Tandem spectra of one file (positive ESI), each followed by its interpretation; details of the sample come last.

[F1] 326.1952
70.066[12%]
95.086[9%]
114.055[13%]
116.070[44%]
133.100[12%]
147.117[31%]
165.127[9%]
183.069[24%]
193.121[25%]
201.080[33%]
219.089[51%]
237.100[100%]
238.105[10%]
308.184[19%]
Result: Composition C17H28NO5+; not identified further. Class: Carboxylic acids and derivatives. Estimated probability 0.92. RT 5.1 min.
Peak formulas, by exact mass: 308.184 = C17H26NO4+ (H2O lost) | 237.100 = C12H15NO4+• | 193.121 = C12H17O2+ | 165.127 = C11H17O+ | 147.117 = C11H15+ | 133.100 = C10H13+ | 116.070 = C5H10NO2+ | 114.055 = C5H8NO2+ | 70.066 = C4H8N+

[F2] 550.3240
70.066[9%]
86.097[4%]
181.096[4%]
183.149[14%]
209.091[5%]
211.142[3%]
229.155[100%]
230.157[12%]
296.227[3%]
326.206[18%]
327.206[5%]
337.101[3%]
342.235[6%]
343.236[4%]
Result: Ion C27H44N5O7+, likely [M+H]+ of C27H43N5O7; structure open. Estimated probability 0.93. RT 3.9 min.
Peak formulas, by exact mass: 327.206 = C20H27N2O2+ | 326.206 = C16H28N3O4+ | 229.155 = C11H21N2O3+ | 209.091 = C10H13N2O3+ | 183.149 = C10H19N2O+ | 181.096 = C9H13N2O2+ | 86.097 = C5H12N+

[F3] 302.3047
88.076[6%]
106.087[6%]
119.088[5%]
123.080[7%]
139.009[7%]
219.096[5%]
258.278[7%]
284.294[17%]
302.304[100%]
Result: Ion C18H40NO2+, likely [M+H]+ of C18H39NO2; structure open. Estimated probability 0.92. RT 5.8 min.
Chance of each structure for C18H39NO2 [M+H]+: 0.44 2,2'-(Tetradecylimino)diethanol, CCCCCCCCCCCCCCN(CCO)CCO | 0.56 not listed
Peak formulas, by exact mass: 302.304 = C18H40NO2+ (precursor) | 284.294 = C18H38NO+ (H2O lost) | 258.278 = C16H36NO+ (C2H4O lost) | 88.076 = C4H10NO+

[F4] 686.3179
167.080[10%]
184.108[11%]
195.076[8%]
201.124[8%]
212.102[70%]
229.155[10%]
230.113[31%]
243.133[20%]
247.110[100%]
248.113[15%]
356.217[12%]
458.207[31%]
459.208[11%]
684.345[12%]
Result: Ion C29H48N7O10S+, likely [M+H]+ of C29H47N7O10S; structure open. Estimated probability 0.97. RT 3.2 min.
Peak formulas, by exact mass: 229.155 = C11H21N2O3+ | 212.102 = C9H14N3O3+ | 195.076 = C9H11N2O3+ | 184.108 = C8H14N3O2+ | 167.080 = C8H11N2O2+

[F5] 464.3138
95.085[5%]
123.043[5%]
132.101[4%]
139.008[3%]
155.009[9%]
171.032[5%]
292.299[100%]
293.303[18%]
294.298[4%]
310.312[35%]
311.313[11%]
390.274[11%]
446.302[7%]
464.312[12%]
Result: Ion C23H47NO6P+, likely [M+H]+ of C23H46NO6P; structure open. Class: Glycerophospholipids. Estimated probability 0.98. RT 6.8 min.
Chance of each structure for C23H46NO6P [M+H]+: 0.14 CCCCCC=CCC=CCCCCCCCCNCCOP(=O)(O)OCC(O)CO (in silico) | 0.86 not listed
Peak formulas, by exact mass: 464.312 = C23H47NO6P+ (precursor) | 446.302 = C23H45NO5P+ (H2O lost) | 390.274 = C20H41NO4P+ (C3H6O2 lost) | 292.299 = C20H38N+ | 155.009 = C3H8O5P+ | 123.043 = C7H7O2+ | 95.085 = C7H11+

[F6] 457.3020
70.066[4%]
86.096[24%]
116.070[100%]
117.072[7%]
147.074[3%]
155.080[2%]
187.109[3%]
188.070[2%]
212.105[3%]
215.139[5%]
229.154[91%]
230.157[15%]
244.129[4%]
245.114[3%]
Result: Composition C22H41N4O6+; not identified further. Class: Carboxylic acids and derivatives. Estimated probability 0.98. RT 1.1 min.
Peak formulas, by exact mass: 244.129 = C10H18N3O4+ | 229.154 = C11H21N2O3+ | 215.139 = C10H19N2O3+ | 116.070 = C5H10NO2+ | 86.096 = C5H12N+

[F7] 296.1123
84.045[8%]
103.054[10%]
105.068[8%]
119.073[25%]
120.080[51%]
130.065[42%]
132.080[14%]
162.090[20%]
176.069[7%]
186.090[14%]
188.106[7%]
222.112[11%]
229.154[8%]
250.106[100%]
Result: Ion C14H18NO6+, likely [M+H]+ of C14H17NO6; structure open. Class: Carboxylic acids and derivatives. Estimated probability 0.88. RT 1.4 min.
Chance of each structure for C14H17NO6 [M+H]+: 0.11 2-[[(1R)-1-carboxy-2-phenylethyl]amino]pentanedioic acid, O=C(O)CCC(NC(Cc1ccccc1)C(=O)O)C(=O)O | 0.89 not listed
Peak formulas, by exact mass: 250.106 = C13H16NO4+ (CH2O2 lost) | 222.112 = C12H16NO3+ (C2H2O3 lost) | 188.106 = C12H14NO+ | 186.090 = C12H12NO+ | 176.069 = C10H10NO2+ | 162.090 = C10H12NO+ | 132.080 = C9H10N+ | 130.065 = C9H8N+ | 120.080 = C8H10N+ | 119.073 = C8H9N+• | 103.054 = C8H7+

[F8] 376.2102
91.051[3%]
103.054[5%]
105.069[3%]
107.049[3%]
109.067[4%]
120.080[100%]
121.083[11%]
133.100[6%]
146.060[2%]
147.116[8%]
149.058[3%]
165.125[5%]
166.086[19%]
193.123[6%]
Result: Level 3: related to the [M+H]+ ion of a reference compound, CCCCCCCCCC(=O)N=C(Cc1ccccc1)C(=O)O, with +C2H2O2 (+58.0055 Da). 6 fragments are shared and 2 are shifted. Likely C21H29NO5, observed as [M+H]+. The scaffold is a hypothesis. RT 5.5 min.
Peak formulas, by exact mass: 193.123 = C12H17O2+ | 166.086 = C9H12NO2+ | 120.080 = C8H10N+ | 107.049 = C7H7O+ | 103.054 = C8H7+

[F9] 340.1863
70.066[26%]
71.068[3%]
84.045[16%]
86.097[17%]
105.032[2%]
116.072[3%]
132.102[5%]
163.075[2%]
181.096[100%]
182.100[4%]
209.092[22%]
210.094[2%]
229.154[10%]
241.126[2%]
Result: Level 3: related to the [M+H]+ ion of PyroGlu-Pro, O=C1CCC(C(=O)N2CCCC2C(=O)O)N1, with +C6H11NO (+113.0841 Da). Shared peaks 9, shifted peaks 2. Likely C16H25N3O5, observed as [M+H]+. Treat the relationship as a lead only. RT 2.9 min.
Peak formulas, by exact mass: 229.154 = C11H21N2O3+ | 209.092 = C10H13N2O3+ | 181.096 = C9H13N2O2+ | 86.097 = C5H12N+ | 84.045 = C4H6NO+ | 70.066 = C4H8N+

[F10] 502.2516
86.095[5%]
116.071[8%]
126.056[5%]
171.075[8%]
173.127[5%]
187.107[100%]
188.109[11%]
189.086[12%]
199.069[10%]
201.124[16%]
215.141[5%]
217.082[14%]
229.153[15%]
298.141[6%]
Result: Ion C21H36N5O9+, likely [M+H]+ of C21H35N5O9; structure open. Estimated probability 0.95. RT 1.1 min.
Peak formulas, by exact mass: 298.141 = C18H20NO3+ | 217.082 = C8H13N2O5+ | 201.124 = C9H17N2O3+ | 189.086 = C7H13N2O4+ | 187.107 = C8H15N2O3+ | 173.127 = C8H17N2O2+ | 171.075 = C7H11N2O3+ | 126.056 = C6H8NO2+ | 116.071 = C5H10NO2+ | 86.095 = C5H12N+

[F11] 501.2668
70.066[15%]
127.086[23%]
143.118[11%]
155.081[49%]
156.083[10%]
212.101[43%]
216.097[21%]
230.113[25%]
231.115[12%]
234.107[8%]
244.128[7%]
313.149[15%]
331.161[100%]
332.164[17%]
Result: Ion C21H37N6O8+, likely [M+H]+ of C21H36N6O8; structure open. Class: Polypeptides. Estimated probability 0.92. RT 2.2 min.
Peak formulas, by exact mass: 331.161 = C13H23N4O6+ | 313.149 = C13H21N4O5+ | 244.128 = C10H18N3O4+ | 234.107 = C8H16N3O5+ | 230.113 = C9H16N3O4+ | 216.097 = C8H14N3O4+ | 212.101 = C9H14N3O3+ | 155.081 = C7H11N2O2+ | 143.118 = C7H15N2O+ | 127.086 = C6H11N2O+ | 70.066 = C4H8N+

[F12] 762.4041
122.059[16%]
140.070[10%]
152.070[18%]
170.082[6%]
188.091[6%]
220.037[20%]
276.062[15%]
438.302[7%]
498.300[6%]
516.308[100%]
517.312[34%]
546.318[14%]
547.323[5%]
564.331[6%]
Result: Unassigned. RT 6.2 min.

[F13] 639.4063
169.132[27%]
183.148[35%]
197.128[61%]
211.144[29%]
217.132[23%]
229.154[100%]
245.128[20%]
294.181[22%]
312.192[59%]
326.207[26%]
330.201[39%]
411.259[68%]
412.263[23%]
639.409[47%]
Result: Ion C31H55N6O8+, likely [M+H]+ of C31H54N6O8; structure open. Estimated probability 0.99. RT 3.5 min.
Peak formulas, by exact mass: 639.409 = C31H55N6O8+ (precursor) | 411.259 = C20H35N4O5+ | 330.201 = C15H28N3O5+ | 326.207 = C16H28N3O4+ | 312.192 = C15H26N3O4+ | 294.181 = C15H24N3O3+ | 245.128 = C14H17N2O2+ | 229.154 = C11H21N2O3+ | 217.132 = C13H17N2O+ | 211.144 = C11H19N2O2+ | 197.128 = C10H17N2O2+ | 183.148 = C10H19N2O+ | 169.132 = C9H17N2O+

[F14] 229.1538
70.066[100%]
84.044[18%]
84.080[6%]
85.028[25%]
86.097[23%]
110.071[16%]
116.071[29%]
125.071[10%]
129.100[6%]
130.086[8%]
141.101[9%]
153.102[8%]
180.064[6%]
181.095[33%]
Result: Ion C11H21N2O3+, likely [M+H]+ of C11H20N2O3; structure open. Class: Carboxylic acids and derivatives. Estimated probability 0.97. RT 0.7 min.
Chance of each structure for C11H20N2O3 [M+H]+: 0.11 Leucylproline, CC(C)CC(N)C(=O)N1CCCC1C(=O)O | 0.05 H-Ile-Pro-OH, CCC(C)C(N)C(=O)N1CCCC1C(=O)O | 0.04 Pro-ile, CCC(C)C(NC(=O)C1CCCN1)C(=O)O | 0.80 not listed
Peak formulas, by exact mass: 153.102 = C8H13N2O+ (C3H8O2 lost) | 141.101 = C7H13N2O+ (C4H8O2 lost) | 130.086 = C6H12NO2+ (C5H9NO lost) | 125.071 = C6H9N2O+ | 116.071 = C5H10NO2+ | 86.097 = C5H12N+ | 85.028 = C4H5O2+ | 84.080 = C5H10N+ | 84.044 = C4H6NO+ | 70.066 = C4H8N+

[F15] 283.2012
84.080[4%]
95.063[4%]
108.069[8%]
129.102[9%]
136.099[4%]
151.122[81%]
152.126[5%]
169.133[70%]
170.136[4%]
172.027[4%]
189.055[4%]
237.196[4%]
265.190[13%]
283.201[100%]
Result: Formula only (level 4): C15H26N2O3, [M+H]+. RT 3.3 min.
Peak formulas, by exact mass: 283.201 = C15H27N2O3+ (precursor) | 265.190 = C15H25N2O2+ (H2O lost) | 237.196 = C14H25N2O+ (CH2O2 lost) | 169.133 = C9H17N2O+ | 151.122 = C9H15N2+ | 129.102 = C6H13N2O+ | 84.080 = C5H10N+

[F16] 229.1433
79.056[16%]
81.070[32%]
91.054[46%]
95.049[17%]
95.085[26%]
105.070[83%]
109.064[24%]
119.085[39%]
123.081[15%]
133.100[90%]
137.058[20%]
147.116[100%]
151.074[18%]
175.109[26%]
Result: Ion C12H21O4+, likely [M+H]+ of C12H20O4; structure open. Estimated probability 0.90. RT 5.2 min.
Peak formulas, by exact mass: 151.074 = C9H11O2+ (C3H10O2 lost) | 147.116 = C11H15+ (CH6O4 lost) | 133.100 = C10H13+ (C2H8O4 lost) | 123.081 = C8H11O+ | 119.085 = C9H11+ | 109.064 = C7H9O+ | 105.070 = C8H9+ | 95.085 = C7H11+ | 95.049 = C6H7O+ | 91.054 = C7H7+ | 81.070 = C6H9+

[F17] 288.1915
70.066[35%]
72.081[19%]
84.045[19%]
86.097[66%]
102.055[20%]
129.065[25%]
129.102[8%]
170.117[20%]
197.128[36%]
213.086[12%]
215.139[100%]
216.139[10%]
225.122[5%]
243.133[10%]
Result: Ion C13H26N3O4+, likely [M+H]+ of C13H25N3O4; structure open. Estimated probability 0.95. RT 2.5 min.
Chance of each structure for C13H25N3O4 [M+H]+: 0.13 Ile-Gly-Val, CCC(C)C(N)C(=O)NCC(=O)NC(C(=O)O)C(C)C | 0.87 not listed
Peak formulas, by exact mass: 243.133 = C11H19N2O4+ (C2H7N lost) | 225.122 = C11H17N2O3+ (C2H9NO lost) | 215.139 = C10H19N2O3+ (C3H7NO lost) | 197.128 = C10H17N2O2+ (C3H9NO2 lost) | 170.117 = C9H16NO2+ | 129.102 = C6H13N2O+ | 129.065 = C5H9N2O2+ | 102.055 = C4H8NO2+ | 86.097 = C5H12N+ | 84.045 = C4H6NO+ | 72.081 = C4H10N+ | 70.066 = C4H8N+

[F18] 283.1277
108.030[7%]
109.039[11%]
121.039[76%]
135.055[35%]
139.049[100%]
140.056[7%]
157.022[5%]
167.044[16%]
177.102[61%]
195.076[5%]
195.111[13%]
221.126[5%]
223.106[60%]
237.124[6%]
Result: Ion C13H19N2O5+, likely [M+H]+ of C13H18N2O5; structure open. Class: Carboxylic acids and derivatives. Estimated probability 0.98. RT 4.2 min.
Peak formulas, by exact mass: 223.106 = C11H15N2O3+ (C2H4O2 lost) | 221.126 = C12H17N2O2+ (CH2O3 lost) | 195.111 = C10H15N2O2+ (C3H4O3 lost) | 195.076 = C9H11N2O3+ (C4H8O2 lost) | 177.102 = C10H13N2O+ | 167.044 = C7H7N2O3+ | 139.049 = C6H7N2O2+ | 135.055 = C7H7N2O+ | 121.039 = C6H5N2O+ | 109.039 = C5H5N2O+

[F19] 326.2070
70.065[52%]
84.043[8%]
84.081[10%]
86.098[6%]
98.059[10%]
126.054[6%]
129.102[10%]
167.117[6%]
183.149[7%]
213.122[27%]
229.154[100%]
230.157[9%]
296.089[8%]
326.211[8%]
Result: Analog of diprotin A (CCC(C)C(N)C(=O)N1CCCC1C(=O)NC(C(=O)O)C(C)CC); mass difference -16.0313, -CH4. 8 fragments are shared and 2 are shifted. Ion C16H28N3O4+, neutral C16H27N3O4. The link is tentative. RT 1.9 min.
Peak formulas, by exact mass: 229.154 = C11H21N2O3+ (C5H7NO lost) | 213.122 = C10H17N2O3+ | 183.149 = C10H19N2O+ | 167.117 = C9H15N2O+ | 129.102 = C6H13N2O+ | 126.054 = C6H8NO2+ | 98.059 = C5H8NO+ | 84.081 = C5H10N+ | 84.043 = C4H6NO+ | 70.065 = C4H8N+

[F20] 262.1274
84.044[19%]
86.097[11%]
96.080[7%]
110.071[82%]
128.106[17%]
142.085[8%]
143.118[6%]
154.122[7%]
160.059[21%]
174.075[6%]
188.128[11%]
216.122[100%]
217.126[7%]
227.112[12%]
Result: Ion C11H20NO6+, likely [M+H]+ of C11H19NO6; structure open. Estimated probability 0.88. RT 0.7 min.
Chance of each structure for C11H19NO6 [M+H]+: 0.08 Leucinopine, CC(C)CC(NC(CCC(=O)O)C(=O)O)C(=O)O | 0.04 Isoleucinopine, CCC(C)C(NC(CCC(=O)O)C(=O)O)C(=O)O | 0.88 not listed
Peak formulas, by exact mass: 216.122 = C10H18NO4+ (CH2O2 lost) | 188.128 = C9H18NO3+ (C2H2O3 lost) | 174.075 = C7H12NO4+ (C4H8O2 lost) | 160.059 = C6H10NO4+ | 154.122 = C9H16NO+ | 142.085 = C7H12NO2+ | 128.106 = C7H14NO+ | 96.080 = C6H10N+ | 86.097 = C5H12N+ | 84.044 = C4H6NO+

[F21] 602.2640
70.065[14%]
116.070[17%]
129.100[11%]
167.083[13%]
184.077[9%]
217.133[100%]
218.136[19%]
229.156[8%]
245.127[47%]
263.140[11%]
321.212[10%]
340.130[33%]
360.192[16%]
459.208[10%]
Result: Ion C29H40N5O7S+, likely [M+H]+ of C29H39N5O7S; structure open. Estimated probability 0.94. RT 4.0 min.
Chance of each structure for C29H39N5O7S [M+H]+: 0.22 CSCCC(NC(=O)C1CCC(=O)N1)C(=O)N1CCCC1C(=O)NC(Cc1ccccc1)C(=O)N1CCCC1C(=O)O (in silico) | 0.78 not listed
Peak formulas, by exact mass: 321.212 = C13H29N4O5+ | 245.127 = C14H17N2O2+ | 217.133 = C13H17N2O+ | 116.070 = C5H10NO2+ | 70.065 = C4H8N+

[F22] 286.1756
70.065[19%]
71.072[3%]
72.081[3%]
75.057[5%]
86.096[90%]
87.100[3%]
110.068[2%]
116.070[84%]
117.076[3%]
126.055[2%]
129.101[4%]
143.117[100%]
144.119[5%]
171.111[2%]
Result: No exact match. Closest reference: Valylproline, CC(C)C(N)C(=O)N1CCCC1C(=O)O ([M+H]+ 215.1390), shifted by +71.0371 (+C3H5NO). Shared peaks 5, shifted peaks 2. Ion C13H24N3O4+, neutral C13H23N3O4. The formula is firmer than the structure. RT 2.2 min.
Peak formulas, by exact mass: 143.117 = C7H15N2O+ | 129.101 = C6H13N2O+ | 116.070 = C5H10NO2+ | 86.096 = C5H12N+ | 72.081 = C4H10N+ | 70.065 = C4H8N+

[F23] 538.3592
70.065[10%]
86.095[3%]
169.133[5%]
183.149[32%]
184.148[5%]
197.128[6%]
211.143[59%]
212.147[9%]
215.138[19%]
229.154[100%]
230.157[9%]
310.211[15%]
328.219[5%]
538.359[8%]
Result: Ion C27H48N5O6+, likely [M+H]+ of C27H47N5O6; structure open. Estimated probability 0.99. RT 3.7 min.
Peak formulas, by exact mass: 538.359 = C27H48N5O6+ (precursor) | 328.219 = C11H30N5O6+ | 310.211 = C16H28N3O3+ | 229.154 = C11H21N2O3+ | 215.138 = C10H19N2O3+ | 211.143 = C11H19N2O2+ | 197.128 = C10H17N2O2+ | 183.149 = C10H19N2O+ | 169.133 = C9H17N2O+ | 70.065 = C4H8N+

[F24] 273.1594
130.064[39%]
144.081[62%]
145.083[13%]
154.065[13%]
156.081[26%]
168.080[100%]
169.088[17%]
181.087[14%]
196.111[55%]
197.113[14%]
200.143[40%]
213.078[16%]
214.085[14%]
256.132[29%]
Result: Ion C16H21N2O2+, likely [M+H]+ of C16H20N2O2; structure open. Estimated probability 0.99. RT 3.4 min.
Chance of each structure for C16H20N2O2 [M+H]+: 0.25 CC(C)CC1NC(C(=O)O)Cc2c1[nH]c1ccccc21 | 0.06 CCCCC1NC(C(=O)O)Cc2c1[nH]c1ccccc21 | 0.04 CC(C)=CCc1[nH]c2ccccc2c1CC(N)C(=O)O | 0.65 not listed
Peak formulas, by exact mass: 256.132 = C16H18NO2+ (NH3 lost) | 214.085 = C13H12NO2+ (C3H9N lost) | 213.078 = C13H11NO2+• | 200.143 = C14H18N+ (C2H3NO2 lost) | 196.111 = C14H14N+ (C2H7NO2 lost) | 181.087 = C13H11N+• | 169.088 = C12H11N+• | 168.080 = C12H10N+ | 156.081 = C11H10N+ | 154.065 = C11H8N+ | 144.081 = C10H10N+ | 130.064 = C9H8N+

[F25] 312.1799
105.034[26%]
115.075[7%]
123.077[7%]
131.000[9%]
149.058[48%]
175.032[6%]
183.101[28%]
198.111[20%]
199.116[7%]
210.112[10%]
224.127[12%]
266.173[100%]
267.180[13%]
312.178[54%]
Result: Tentative composition C16H26NO5+. This ion alone may not settle the call. Estimated probability 0.59. RT 4.8 min.
Peak formulas, by exact mass: 312.178 = C16H26NO5+ (precursor) | 267.180 = C15H25NO3+• | 266.173 = C15H24NO3+ (CH2O2 lost) | 224.127 = C12H18NO3+ (C4H8O2 lost) | 210.112 = C11H16NO3+ | 198.111 = C10H16NO3+ | 183.101 = C10H15O3+ | 149.058 = C9H9O2+ | 115.075 = C6H11O2+ | 105.034 = C7H5O+

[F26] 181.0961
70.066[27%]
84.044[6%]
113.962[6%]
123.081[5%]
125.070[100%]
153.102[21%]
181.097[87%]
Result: Composition C9H13N2O2+; not identified further. Possibly formed in the source. Estimated probability 1.00. RT 2.4 min.
Peak formulas, by exact mass: 181.097 = C9H13N2O2+ (precursor) | 153.102 = C8H13N2O+ (CO lost) | 125.070 = C6H9N2O+ (C3H4O lost) | 123.081 = C8H11O+ (CH2N2O lost) | 84.044 = C4H6NO+ (C5H7NO lost)

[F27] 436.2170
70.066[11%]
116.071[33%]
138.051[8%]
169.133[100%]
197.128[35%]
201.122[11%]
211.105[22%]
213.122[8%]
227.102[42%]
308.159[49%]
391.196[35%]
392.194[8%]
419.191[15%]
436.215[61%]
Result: Ion C18H31N5NaO6+, likely [M+Na]+ of C18H31N5O6; structure open. Class: Polypeptides. Estimated probability 0.98. RT 1.2 min.
Peak formulas, by exact mass: 436.215 = C18H31N5NaO6+ (precursor) | 419.191 = C18H28N4NaO6+ (NH3 lost) | 391.196 = C17H28N4NaO5+ (CH3NO lost) | 213.122 = C10H17N2O3+ | 211.105 = C8H16N2NaO3+ | 201.122 = C9H17N2O3+ | 197.128 = C10H17N2O2+ | 169.133 = C9H17N2O+ | 116.071 = C5H10NO2+ | 70.066 = C4H8N+

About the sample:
Source: Homo sapiens
MS platform: maXis
Material: milk feed
Clinical group: preterm infant
Method: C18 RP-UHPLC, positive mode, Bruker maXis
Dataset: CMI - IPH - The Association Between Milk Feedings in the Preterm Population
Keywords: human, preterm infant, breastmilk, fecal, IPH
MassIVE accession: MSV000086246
